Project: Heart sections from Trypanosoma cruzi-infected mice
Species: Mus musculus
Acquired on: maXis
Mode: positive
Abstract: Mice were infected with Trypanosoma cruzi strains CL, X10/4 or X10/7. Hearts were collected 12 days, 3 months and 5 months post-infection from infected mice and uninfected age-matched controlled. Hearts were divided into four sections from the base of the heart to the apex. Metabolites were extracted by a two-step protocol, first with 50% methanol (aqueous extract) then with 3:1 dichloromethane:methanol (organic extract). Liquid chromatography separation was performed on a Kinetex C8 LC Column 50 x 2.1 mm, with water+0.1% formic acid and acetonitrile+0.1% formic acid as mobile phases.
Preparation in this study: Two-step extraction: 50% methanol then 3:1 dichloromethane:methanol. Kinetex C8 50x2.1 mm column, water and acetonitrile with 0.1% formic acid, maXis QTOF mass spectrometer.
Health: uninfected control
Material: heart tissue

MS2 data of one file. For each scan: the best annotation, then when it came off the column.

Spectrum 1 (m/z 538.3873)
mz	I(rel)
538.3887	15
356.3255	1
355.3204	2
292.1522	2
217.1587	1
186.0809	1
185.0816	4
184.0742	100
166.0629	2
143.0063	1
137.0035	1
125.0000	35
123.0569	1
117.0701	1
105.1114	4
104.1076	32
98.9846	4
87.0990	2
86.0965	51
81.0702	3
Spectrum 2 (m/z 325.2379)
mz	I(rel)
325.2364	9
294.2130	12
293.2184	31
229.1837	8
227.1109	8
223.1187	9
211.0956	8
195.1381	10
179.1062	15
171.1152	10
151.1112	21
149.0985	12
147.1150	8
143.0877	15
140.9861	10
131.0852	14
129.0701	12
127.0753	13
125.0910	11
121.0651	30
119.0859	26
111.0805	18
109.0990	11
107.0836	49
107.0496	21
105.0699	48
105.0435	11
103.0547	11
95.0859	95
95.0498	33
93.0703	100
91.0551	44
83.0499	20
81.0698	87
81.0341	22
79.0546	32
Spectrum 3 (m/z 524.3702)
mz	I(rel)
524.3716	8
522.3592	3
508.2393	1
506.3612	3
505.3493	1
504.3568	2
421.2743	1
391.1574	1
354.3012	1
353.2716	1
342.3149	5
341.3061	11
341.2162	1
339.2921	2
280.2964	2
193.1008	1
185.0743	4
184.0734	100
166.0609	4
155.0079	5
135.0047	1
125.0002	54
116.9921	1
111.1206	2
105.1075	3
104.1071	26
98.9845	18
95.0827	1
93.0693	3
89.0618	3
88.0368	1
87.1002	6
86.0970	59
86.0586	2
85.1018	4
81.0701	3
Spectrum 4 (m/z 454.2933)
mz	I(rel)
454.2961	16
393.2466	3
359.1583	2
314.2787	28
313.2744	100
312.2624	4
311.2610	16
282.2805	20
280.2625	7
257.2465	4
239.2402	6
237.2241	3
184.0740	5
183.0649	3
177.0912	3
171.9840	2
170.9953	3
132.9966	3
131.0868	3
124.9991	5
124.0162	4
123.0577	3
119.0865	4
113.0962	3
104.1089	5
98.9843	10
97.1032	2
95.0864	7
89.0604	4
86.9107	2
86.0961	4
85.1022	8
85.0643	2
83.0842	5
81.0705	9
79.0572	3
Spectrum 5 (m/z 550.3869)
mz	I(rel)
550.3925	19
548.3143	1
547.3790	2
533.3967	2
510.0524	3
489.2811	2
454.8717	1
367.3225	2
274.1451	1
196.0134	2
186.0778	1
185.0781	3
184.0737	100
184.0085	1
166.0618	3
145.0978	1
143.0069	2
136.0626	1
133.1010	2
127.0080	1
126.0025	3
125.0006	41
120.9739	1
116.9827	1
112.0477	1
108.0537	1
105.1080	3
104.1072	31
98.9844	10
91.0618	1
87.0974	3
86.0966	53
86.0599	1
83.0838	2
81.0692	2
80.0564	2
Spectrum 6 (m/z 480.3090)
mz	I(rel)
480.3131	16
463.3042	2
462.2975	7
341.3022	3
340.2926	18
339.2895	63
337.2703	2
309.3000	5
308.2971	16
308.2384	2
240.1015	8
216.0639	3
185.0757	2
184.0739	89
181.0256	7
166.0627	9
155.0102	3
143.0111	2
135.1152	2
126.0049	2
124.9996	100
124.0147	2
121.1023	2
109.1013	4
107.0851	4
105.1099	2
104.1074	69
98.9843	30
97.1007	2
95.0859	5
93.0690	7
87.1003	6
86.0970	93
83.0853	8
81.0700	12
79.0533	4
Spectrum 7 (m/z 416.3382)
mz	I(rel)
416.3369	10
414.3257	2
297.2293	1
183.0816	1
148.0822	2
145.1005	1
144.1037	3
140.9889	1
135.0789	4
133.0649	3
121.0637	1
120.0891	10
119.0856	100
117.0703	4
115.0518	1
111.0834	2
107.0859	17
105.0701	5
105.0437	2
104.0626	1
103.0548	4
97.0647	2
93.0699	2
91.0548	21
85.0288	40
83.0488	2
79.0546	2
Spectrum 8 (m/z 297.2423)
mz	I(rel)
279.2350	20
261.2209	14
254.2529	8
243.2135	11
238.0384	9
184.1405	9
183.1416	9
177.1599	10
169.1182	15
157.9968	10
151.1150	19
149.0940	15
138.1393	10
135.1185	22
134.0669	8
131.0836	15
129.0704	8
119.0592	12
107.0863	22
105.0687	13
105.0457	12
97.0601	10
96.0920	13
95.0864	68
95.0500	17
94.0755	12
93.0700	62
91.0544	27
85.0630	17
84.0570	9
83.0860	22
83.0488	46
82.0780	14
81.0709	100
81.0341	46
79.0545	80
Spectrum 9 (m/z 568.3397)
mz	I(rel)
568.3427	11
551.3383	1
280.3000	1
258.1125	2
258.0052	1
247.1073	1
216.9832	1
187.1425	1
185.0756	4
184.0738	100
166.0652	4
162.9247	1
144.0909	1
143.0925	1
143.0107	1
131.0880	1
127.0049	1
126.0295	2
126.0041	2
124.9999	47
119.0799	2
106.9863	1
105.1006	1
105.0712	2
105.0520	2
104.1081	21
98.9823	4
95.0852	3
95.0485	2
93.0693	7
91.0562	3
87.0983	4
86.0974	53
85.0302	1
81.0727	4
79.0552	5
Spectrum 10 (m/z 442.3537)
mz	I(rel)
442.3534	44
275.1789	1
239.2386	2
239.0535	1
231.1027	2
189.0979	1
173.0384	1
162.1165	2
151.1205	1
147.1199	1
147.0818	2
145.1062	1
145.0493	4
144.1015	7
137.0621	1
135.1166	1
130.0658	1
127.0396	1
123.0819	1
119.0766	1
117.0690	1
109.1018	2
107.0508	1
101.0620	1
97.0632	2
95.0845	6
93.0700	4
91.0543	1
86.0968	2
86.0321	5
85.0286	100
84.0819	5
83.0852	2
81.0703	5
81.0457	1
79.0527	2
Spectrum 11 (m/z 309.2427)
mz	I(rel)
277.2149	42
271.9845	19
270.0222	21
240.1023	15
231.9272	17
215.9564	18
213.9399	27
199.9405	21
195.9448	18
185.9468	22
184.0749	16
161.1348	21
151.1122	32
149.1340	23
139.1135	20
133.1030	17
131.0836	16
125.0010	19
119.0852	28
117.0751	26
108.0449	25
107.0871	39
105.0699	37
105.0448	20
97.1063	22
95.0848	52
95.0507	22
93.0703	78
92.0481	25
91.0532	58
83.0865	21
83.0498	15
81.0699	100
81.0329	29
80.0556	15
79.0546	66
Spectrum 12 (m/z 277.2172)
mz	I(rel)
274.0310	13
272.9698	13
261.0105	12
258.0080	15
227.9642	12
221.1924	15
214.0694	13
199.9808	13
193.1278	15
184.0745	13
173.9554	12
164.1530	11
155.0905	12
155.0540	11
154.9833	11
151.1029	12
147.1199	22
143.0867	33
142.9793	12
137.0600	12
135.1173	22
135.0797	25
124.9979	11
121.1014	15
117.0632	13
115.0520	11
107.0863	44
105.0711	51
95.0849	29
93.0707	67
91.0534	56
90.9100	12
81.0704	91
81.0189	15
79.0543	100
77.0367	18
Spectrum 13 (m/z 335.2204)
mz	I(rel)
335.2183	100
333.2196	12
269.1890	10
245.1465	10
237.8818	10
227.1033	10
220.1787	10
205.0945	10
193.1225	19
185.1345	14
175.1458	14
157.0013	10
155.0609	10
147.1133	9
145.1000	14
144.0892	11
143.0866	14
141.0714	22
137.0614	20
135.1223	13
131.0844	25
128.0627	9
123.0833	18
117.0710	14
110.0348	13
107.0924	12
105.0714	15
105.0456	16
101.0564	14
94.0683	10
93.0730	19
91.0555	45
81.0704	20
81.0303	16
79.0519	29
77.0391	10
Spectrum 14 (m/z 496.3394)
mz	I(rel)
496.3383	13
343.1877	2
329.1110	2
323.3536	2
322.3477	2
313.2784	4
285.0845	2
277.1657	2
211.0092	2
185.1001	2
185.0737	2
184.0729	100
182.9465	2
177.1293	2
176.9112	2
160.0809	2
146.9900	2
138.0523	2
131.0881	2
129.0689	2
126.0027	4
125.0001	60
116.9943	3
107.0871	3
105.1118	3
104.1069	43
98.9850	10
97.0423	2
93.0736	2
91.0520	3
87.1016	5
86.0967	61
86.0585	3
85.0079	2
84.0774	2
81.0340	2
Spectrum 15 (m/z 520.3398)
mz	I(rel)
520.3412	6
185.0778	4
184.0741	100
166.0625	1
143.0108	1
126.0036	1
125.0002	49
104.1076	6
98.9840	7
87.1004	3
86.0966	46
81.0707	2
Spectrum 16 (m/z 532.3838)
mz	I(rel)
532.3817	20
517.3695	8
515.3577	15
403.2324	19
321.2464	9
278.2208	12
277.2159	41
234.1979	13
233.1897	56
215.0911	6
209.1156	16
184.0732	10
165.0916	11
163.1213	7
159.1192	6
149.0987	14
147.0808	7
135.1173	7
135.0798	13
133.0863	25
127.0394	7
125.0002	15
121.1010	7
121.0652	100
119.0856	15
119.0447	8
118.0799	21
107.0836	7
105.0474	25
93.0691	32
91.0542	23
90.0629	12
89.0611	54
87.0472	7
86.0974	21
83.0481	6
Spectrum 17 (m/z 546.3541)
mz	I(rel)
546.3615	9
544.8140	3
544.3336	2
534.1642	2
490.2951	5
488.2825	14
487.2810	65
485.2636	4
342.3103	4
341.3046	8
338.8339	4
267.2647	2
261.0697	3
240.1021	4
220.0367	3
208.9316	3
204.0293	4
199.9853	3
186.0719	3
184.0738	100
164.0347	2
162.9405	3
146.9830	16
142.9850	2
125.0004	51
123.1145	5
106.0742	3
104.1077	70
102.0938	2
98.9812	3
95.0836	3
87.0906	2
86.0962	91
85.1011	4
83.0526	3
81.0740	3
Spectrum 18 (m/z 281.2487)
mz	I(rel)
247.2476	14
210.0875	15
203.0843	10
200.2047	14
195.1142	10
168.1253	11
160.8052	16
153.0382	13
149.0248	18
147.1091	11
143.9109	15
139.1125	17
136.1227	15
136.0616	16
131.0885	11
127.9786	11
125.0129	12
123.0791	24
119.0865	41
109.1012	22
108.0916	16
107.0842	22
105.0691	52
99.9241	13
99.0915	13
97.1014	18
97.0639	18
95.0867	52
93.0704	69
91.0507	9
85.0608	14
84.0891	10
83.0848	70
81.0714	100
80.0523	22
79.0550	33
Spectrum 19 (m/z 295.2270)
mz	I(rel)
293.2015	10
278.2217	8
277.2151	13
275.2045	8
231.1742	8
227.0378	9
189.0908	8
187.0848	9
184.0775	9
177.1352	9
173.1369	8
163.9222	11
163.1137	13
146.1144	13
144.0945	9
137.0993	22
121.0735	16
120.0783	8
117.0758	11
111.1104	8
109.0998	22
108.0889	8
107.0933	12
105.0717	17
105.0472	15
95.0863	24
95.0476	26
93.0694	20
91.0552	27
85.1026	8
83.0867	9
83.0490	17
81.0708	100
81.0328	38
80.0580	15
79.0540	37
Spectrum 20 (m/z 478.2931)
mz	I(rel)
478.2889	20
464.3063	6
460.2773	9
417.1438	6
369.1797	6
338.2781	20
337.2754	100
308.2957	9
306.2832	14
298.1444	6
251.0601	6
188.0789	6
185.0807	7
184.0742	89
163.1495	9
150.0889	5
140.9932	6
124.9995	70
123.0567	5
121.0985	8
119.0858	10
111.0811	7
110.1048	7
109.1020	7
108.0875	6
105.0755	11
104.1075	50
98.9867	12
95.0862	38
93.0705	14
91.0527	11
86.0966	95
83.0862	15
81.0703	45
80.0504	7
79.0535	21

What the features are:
1 (538.3873): LPC 19:0, C27H56NO7P, [M+H]+; lysophosphatidylcholine by its class-specific fragments. The spectrum gives chain length, not branching or attachment site. RT = 3.8 min.
Peak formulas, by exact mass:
538.3887: C27H57NO7P+ precursor
185.0816: C9H13O4+
184.0742: C5H15NO4P+
125.0000: C2H6O4P+
104.1076: C5H14NO+
98.9846: H4O4P+
86.0965: C5H12N+
2 (325.2379): Composition C19H33O4+; not identified further. Estimated probability 0.99. RT = 3.3 min.
Peak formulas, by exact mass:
325.2364: C19H33O4+ precursor
211.0956: C11H15O4+
195.1381: C12H19O2+
179.1062: C11H15O2+
151.1112: C10H15O+
131.0852: C10H11+
129.0701: C10H9+
127.0753: C7H11O2+
121.0651: C8H9O+
119.0859: C9H11+
111.0805: C7H11O+
107.0496: C7H7O+
105.0699: C8H9+
103.0547: C8H7+
95.0859: C7H11+
95.0498: C6H7O+
93.0703: C7H9+
91.0551: C7H7+
83.0499: C5H7O+
81.0698: C6H9+
81.0341: C5H5O+
79.0546: C6H7+
3 (524.3702): Fragments are those of a lysophosphatidylcholine. Mass fits LPC 18:0, C26H54NO7P, as [M+H]+. RT = 4.1 min.
Peak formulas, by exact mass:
524.3716: C26H55NO7P+ precursor
342.3149: C24H40N+
341.3061: C21H41O3+
184.0734: C5H15NO4P+
125.0002: C2H6O4P+
104.1071: C5H14NO+
98.9845: H4O4P+
86.0970: C5H12N+
85.1018: C6H13+
4 (454.2933): LPE 16:0, C21H44NO7P, [M+H]+; lysophosphatidylethanolamine by its class-specific fragments. RT = 3.5 min.
Peak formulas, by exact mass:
454.2961: C21H45NO7P+ precursor
313.2744: C19H37O3+
311.2610: C19H35O3+
282.2805: C18H36NO+
280.2625: C18H34NO+
119.0865: C9H11+
98.9843: H4O4P+
95.0864: C7H11+
85.1022: C6H13+
81.0705: C6H9+
5 (550.3869): Level 3: LPC 20:1 | C28H56NO7P | [M+H]+. RT = 3.8 min.
Peak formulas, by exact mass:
550.3925: C28H57NO7P+ precursor
184.0737: C5H15NO4P+
125.0006: C2H6O4P+
104.1072: C5H14NO+
98.9844: H4O4P+
86.0966: C5H12N+
6 (480.3090): Composition C23H47NO7P+; not identified further. Likely class: Glycerophospholipids. Estimated probability 1.00. RT = 3.6 min.
Peak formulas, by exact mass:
480.3131: C23H47NO7P+ precursor
462.2975: C23H45NO6P+
339.2895: C21H39O3+
308.2971: C20H38NO+
184.0739: C5H15NO4P+
181.0256: C5H10O5P+
166.0627: C5H13NO3P+
124.9996: C2H6O4P+
109.1013: C8H13+
104.1074: C5H14NO+
98.9843: H4O4P+
95.0859: C7H11+
93.0690: C7H9+
86.0970: C5H12N+
83.0853: C6H11+
81.0700: C6H9+
79.0533: C6H7+
7 (416.3382): Lipid: CAR 16:0;O (C23H45NO5, [M+H]+). RT = 3.3 min.
Peak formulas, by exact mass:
416.3369: C23H46NO5+ precursor
119.0856: C9H11+
117.0703: C9H9+
107.0859: C8H11+
105.0701: C8H9+
91.0548: C7H7+
85.0288: C4H5O2+
8 (297.2423): Composition C18H33O3+; not identified further. RT = 3.8 min.
Peak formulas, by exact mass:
279.2350: C18H31O2+
261.2209: C18H29O+
243.2135: C18H27+
135.1185: C10H15+
129.0704: C10H9+
107.0863: C8H11+
95.0864: C7H11+
95.0500: C6H7O+
93.0700: C7H9+
91.0544: C7H7+
83.0860: C6H11+
83.0488: C5H7O+
81.0709: C6H9+
81.0341: C5H5O+
79.0545: C6H7+
9 (568.3397): Level 3: LPC 22:6 | C30H50NO7P | [M+H]+. RT = 3.5 min.
Peak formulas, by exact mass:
568.3427: C30H51NO7P+ precursor
184.0738: C5H15NO4P+
124.9999: C2H6O4P+
104.1081: C5H14NO+
93.0693: C7H9+
86.0974: C5H12N+
79.0552: C6H7+
10 (442.3537): Level 3: CAR 18:1;O | C25H47NO5 | [M+H]+. RT = 3.3 min.
Peak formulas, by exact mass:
442.3534: C25H48NO5+ precursor
144.1015: C7H14NO2+
95.0845: C7H11+
93.0700: C7H9+
85.0286: C4H5O2+
84.0819: C5H10N+
81.0703: C6H9+
11 (309.2427): Composition C19H33O3+; not identified further. Likely class: Fatty Acyls. Estimated probability 1.00. RT = 3.7 min.
Peak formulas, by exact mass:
277.2149: C18H29O2+
151.1122: C10H15O+
149.1340: C11H17+
139.1135: C9H15O+
133.1030: C10H13+
119.0852: C9H11+
107.0871: C8H11+
105.0699: C8H9+
95.0848: C7H11+
95.0507: C6H7O+
93.0703: C7H9+
91.0532: C7H7+
83.0865: C6H11+
83.0498: C5H7O+
81.0699: C6H9+
81.0329: C5H5O+
79.0546: C6H7+
12 (277.2172): Composition C18H29O2+; not identified further. Estimated probability 1.00. RT = 3.3 min.
Peak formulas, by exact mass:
221.1924: C15H25O+
143.0867: C11H11+
137.0600: C8H9O2+
135.1173: C10H15+
135.0797: C9H11O+
121.1014: C9H13+
107.0863: C8H11+
105.0711: C8H9+
95.0849: C7H11+
93.0707: C7H9+
91.0534: C7H7+
81.0704: C6H9+
79.0543: C6H7+
13 (335.2204): C18H32NaO4+; most likely C18H32O4 as [M+Na]+. No structure assigned. Another ion of the same compound would help confirm this. RT = 3.4 min.
Peak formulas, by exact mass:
335.2183: C18H32NaO4+ precursor
193.1225: C12H17O2+
143.0866: C11H11+
141.0714: C11H9+
137.0614: C8H9O2+
117.0710: C9H9+
105.0714: C8H9+
91.0555: C7H7+
81.0704: C6H9+
81.0303: C3H6NaO+
77.0391: C6H5+
14 (496.3394): [M+H]+ of LPC 16:0, C24H50NO7P (rule-based lipid annotation). Branching and the place of the chain on the backbone are not determined. RT = 4.0 min.
Peak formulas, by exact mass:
496.3383: C24H51NO7P+ precursor
184.0729: C5H15NO4P+
125.0001: C2H6O4P+
104.1069: C5H14NO+
98.9850: H4O4P+
86.0967: C5H12N+
15 (520.3398): lysophosphatidylcholine; LPC 18:2; C26H50NO7P; [M+H]+. RT = 3.4 min.
Peak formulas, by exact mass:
520.3412: C26H51NO7P+ precursor
184.0741: C5H15NO4P+
125.0002: C2H6O4P+
104.1076: C5H14NO+
98.9840: H4O4P+
86.0966: C5H12N+
16 (532.3838): Composition C28H54NO8+; not identified further. Estimated probability 0.99. RT = 3.6 min.
Peak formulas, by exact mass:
532.3817: C28H54NO8+ precursor
515.3577: C28H51O8+
403.2324: C20H35O8+
277.2159: C18H29O2+
233.1897: C16H25O+
215.0911: C10H15O5+
165.0916: C10H13O2+
147.0808: C10H11O+
135.1173: C10H15+
135.0798: C9H11O+
127.0394: C6H7O3+
121.1010: C9H13+
121.0652: C8H9O+
119.0856: C9H11+
93.0691: C7H9+
91.0542: C7H7+
83.0481: C5H7O+
17 (546.3541): Composition C26H54NNaO7P+; not identified further. Likely class: Glycerophospholipids. RT = 3.8 min.
Peak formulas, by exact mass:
490.2951: C22H46NNaO7P+
487.2810: C23H45NaO7P+
341.3046: C21H41O3+
146.9830: C2H5NaO4P+
104.1077: C5H14NO+
86.0962: C5H12N+
85.1011: C6H13+
18 (281.2487): Composition C18H33O2+; not identified further. Estimated probability 0.99. RT = 4.2 min.
Peak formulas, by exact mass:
139.1125: C9H15O+
119.0865: C9H11+
109.1012: C8H13+
105.0691: C8H9+
97.1014: C7H13+
97.0639: C6H9O+
95.0867: C7H11+
93.0704: C7H9+
83.0848: C6H11+
81.0714: C6H9+
79.0550: C6H7+
19 (295.2270): Composition C18H31O3+; not identified further. RT = 3.2 min.
Peak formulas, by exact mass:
277.2151: C18H29O2+
231.1742: C16H23O+
95.0863: C7H11+
93.0694: C7H9+
91.0552: C7H7+
85.1026: C6H13+
83.0867: C6H11+
83.0490: C5H7O+
81.0708: C6H9+
81.0328: C5H5O+
79.0540: C6H7+
20 (478.2931): Composition C23H45NO7P+; not identified further. Likely class: Glycerophospholipids. Estimated probability 1.00. RT = 3.4 min.
Peak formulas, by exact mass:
478.2889: C23H45NO7P+ precursor
337.2754: C21H37O3+
308.2957: C20H38NO+
298.1444: C11H25NO6P+
185.0807: C9H13O4+
184.0742: C5H15NO4P+
163.1495: C12H19+
124.9995: C2H6O4P+
119.0858: C9H11+
111.0811: C7H11O+
109.1020: C8H13+
104.1075: C5H14NO+
95.0862: C7H11+
93.0705: C7H9+
86.0966: C5H12N+
83.0862: C6H11+
81.0703: C6H9+
80.0504: C5H6N+
79.0535: C6H7+
